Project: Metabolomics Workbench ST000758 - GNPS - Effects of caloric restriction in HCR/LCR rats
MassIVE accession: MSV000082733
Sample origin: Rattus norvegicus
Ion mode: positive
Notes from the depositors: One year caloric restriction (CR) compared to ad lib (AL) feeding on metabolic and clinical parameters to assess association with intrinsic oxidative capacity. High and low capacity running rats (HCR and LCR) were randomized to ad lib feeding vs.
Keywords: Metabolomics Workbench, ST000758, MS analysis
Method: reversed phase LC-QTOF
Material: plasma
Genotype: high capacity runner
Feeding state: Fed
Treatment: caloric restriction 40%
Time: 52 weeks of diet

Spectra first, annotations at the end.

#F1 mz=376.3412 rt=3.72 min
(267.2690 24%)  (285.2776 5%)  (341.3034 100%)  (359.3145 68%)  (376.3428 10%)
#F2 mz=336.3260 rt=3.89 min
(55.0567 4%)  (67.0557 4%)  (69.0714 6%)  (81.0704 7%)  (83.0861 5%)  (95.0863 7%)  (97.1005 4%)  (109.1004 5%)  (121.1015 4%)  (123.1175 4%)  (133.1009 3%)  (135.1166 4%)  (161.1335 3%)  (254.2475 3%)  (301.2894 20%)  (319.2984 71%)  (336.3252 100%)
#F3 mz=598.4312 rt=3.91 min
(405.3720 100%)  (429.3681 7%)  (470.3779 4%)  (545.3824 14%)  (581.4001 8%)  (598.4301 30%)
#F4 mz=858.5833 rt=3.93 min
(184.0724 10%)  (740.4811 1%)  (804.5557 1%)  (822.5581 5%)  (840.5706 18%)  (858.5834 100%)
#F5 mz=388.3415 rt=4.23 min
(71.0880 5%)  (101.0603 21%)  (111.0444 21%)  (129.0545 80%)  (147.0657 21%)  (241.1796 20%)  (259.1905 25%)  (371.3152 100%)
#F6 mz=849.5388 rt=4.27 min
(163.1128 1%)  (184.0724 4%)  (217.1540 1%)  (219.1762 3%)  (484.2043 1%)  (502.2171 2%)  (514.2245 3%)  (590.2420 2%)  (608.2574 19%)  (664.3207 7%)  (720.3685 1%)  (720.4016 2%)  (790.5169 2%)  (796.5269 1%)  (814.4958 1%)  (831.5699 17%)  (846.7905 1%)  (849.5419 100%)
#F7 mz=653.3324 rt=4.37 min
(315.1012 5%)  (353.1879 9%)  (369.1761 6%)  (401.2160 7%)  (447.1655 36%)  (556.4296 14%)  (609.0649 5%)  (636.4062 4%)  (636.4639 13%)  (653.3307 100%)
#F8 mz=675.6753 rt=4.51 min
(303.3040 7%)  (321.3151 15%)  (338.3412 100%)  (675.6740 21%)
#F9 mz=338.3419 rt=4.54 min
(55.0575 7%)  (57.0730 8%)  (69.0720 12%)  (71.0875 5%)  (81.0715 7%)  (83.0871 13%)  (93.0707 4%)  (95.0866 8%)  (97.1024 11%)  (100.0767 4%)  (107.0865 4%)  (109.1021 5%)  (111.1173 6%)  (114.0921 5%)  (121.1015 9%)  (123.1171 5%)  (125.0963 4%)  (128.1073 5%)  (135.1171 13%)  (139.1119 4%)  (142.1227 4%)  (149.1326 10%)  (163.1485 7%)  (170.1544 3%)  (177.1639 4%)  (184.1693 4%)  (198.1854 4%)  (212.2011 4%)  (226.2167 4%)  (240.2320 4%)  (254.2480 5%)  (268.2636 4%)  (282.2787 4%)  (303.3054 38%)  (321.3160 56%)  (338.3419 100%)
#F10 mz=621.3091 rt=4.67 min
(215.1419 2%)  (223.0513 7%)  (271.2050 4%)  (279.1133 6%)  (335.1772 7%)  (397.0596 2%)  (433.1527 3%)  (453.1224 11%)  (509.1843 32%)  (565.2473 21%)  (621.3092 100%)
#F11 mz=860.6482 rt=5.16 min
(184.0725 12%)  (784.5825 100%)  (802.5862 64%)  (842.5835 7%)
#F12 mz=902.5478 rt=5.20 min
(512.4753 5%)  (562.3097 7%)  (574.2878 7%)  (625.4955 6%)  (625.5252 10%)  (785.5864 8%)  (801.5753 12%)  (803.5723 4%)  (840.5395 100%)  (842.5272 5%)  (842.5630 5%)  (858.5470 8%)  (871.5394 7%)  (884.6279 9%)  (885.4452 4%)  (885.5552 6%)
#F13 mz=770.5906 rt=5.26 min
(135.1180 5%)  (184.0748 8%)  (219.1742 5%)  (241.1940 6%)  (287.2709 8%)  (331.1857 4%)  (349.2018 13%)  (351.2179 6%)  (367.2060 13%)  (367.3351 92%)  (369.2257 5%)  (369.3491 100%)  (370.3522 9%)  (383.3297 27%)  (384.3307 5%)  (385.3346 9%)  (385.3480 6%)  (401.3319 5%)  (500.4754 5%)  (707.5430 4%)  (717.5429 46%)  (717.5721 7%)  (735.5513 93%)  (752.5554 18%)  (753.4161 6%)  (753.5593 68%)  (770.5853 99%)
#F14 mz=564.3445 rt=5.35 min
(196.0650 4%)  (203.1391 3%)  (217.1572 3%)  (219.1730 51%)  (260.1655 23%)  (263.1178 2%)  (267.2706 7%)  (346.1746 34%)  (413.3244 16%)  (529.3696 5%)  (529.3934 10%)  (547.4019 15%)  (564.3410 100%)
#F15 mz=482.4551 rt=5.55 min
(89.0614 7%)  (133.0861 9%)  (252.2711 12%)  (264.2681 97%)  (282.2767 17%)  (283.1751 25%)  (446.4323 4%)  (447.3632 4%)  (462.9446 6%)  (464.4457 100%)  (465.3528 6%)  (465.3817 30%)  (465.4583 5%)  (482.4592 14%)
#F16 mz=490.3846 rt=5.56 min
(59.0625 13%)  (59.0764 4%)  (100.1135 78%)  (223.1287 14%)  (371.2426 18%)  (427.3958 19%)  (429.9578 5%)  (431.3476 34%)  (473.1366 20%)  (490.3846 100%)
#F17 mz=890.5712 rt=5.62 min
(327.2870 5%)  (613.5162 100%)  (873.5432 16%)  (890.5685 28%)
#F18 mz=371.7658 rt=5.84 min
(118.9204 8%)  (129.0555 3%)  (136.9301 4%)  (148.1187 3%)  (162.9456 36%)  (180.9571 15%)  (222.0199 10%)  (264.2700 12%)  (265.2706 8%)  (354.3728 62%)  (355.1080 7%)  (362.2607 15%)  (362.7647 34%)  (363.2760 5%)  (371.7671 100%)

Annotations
F1 (376.3412): C21H46NO4+; most likely C21H42O4 as [M+NH4]+. No structure assigned. Class: Glycerolipids.
Assigned peaks: 267.2690: C18H35O+ loss of C3H11NO3; 285.2776: C18H37O2+ loss of C3H9NO2; 341.3034: C21H41O3+ loss of H2O + NH3; 359.3145: C21H43O4+ loss of NH3; 376.3428: C21H46NO4+ (precursor)
F2 (336.3260): Ion formula C22H42NO+; adduct and structure open.
Assigned peaks: 81.0704: C6H9+; 83.0861: C6H11+; 95.0863: C7H11+; 97.1005: C7H13+; 109.1004: C8H13+; 121.1015: C9H13+; 123.1175: C9H15+; 133.1009: C10H13+; 135.1166: C10H15+; 161.1335: C12H17+ loss of C10H25NO; 254.2475: C16H32NO+ loss of C6H10; 301.2894: C22H37+ loss of H2O + NH3; 319.2984: C22H39O+ loss of NH3; 336.3252: C22H42NO+ (precursor)
F3 (598.4312): C33H60NO8+; most likely C33H56O8 as [M+NH4]+. No structure assigned.
Candidates for C33H56O8 [M+NH4]+, with the chance of each: CCCCCCCCCCCCCCCCCCCCCc1cc(O)cc(OC2OC(C(=O)O)C(O)C(O)C2O)c1 (in silico) (21%); none of these (79%)
Assigned peaks: 405.3720: C27H49O2+ loss of C6H11NO6; 545.3824: C33H53O6+ loss of 2 H2O + NH3; 598.4301: C33H60NO8+ (precursor)
F4 (858.5833): No annotation.
F5 (388.3415): Ion formula C22H46NO4+; adduct and structure open. Class: Fatty Acyls.
Assigned peaks: 101.0603: C5H9O2+; 111.0444: C6H7O2+; 129.0545: C6H9O3+; 147.0657: C6H11O4+; 259.1905: C14H27O4+ loss of C8H19N; 371.3152: C22H43O4+ loss of NH3
F6 (849.5388): No annotation.
F7 (653.3324): Unassigned.
F8 (675.6753): Ion formula C44H87N2O2+; adduct and structure open. Class: Fatty Acyls.
Assigned peaks: 303.3040: C22H39+; 321.3151: C22H41O+; 338.3412: C22H44NO+; 675.6740: C44H87N2O2+ (precursor)
F9 (338.3419): Ion formula C22H44NO+; adduct and structure open. Class: Fatty Acyls.
Assigned peaks: 93.0707: C7H9+; 107.0865: C8H11+; 109.1021: C8H13+; 111.1173: C8H15+; 114.0921: C6H12NO+; 121.1015: C9H13+; 123.1171: C9H15+; 125.0963: C8H13O+; 128.1073: C7H14NO+; 135.1171: C10H15+; 139.1119: C9H15O+ loss of C13H29N; 142.1227: C8H16NO+ loss of C14H28; 149.1326: C11H17+ loss of C11H27NO; 163.1485: C12H19+ loss of C10H25NO; 170.1544: C10H20NO+ loss of C12H24; 177.1639: C13H21+ loss of C9H23NO; 184.1693: C11H22NO+ loss of C11H22; 198.1854: C12H24NO+ loss of C10H20; 212.2011: C13H26NO+ loss of C9H18; 226.2167: C14H28NO+ loss of C8H16; 240.2320: C15H30NO+ loss of C7H14; 254.2480: C16H32NO+ loss of C6H12; 268.2636: C17H34NO+ loss of C5H10; 282.2787: C18H36NO+ loss of C4H8; 303.3054: C22H39+ loss of H2O + NH3; 321.3160: C22H41O+ loss of NH3; 338.3419: C22H44NO+ (precursor)
F10 (621.3091): C33H51O7P2+; most likely C33H50O7P2 as [M+H]+. No structure assigned. Confidence 0.94.
Candidates for C33H50O7P2 [M+H]+, with the chance of each: CC(C)(C)c1ccc(OP2OCC3(CO2)COP(=O)(Oc2ccc(C(C)(C)C)cc2C(C)(C)C)OC3)c(C(C)(C)C)c1 (30%); CC(C)(C)c1ccc(OP2(=O)OCC3(CO2)COP(=O)(c2ccc(C(C)(C)C)cc2C(C)(C)C)OC3)c(C(C)(C)C)c1 (in silico) (4%); none of these (66%)
Assigned peaks: 215.1419: C15H19O+; 223.0513: C11H12O3P+; 271.2050: C19H27O+; 335.1772: C19H28O3P+; 397.0596: C17H19O7P2+; 433.1527: C19H31O7P2+ loss of C14H20; 453.1224: C21H27O7P2+ loss of C12H24; 509.1843: C25H35O7P2+ loss of C8H16; 565.2473: C29H43O7P2+ loss of C4H8; 621.3092: C33H51O7P2+ (precursor)
F11 (860.6482): No confident match or formula.
F12 (902.5478): No confident match or formula.
F13 (770.5906): No annotation.
F14 (564.3445): No confident match or formula.
F15 (482.4551): ceramide; Cer 18:1;O2/12:0; C30H59NO3; [M+H]+. Double-bond positions are not determined.
Assigned peaks: 264.2681: C18H34N+; 464.4457: C30H58NO2+ loss of H2O; 482.4592: C30H60NO3+ (precursor)
F16 (490.3846): Unknown.
F17 (890.5712): Lipid: PI 37:4 (C46H81O13P, [M+NH4]+).
Assigned peaks: 613.5162: C40H69O4+; 890.5685: C46H85NO13P+ (precursor)
F18 (371.7658): Not annotated.
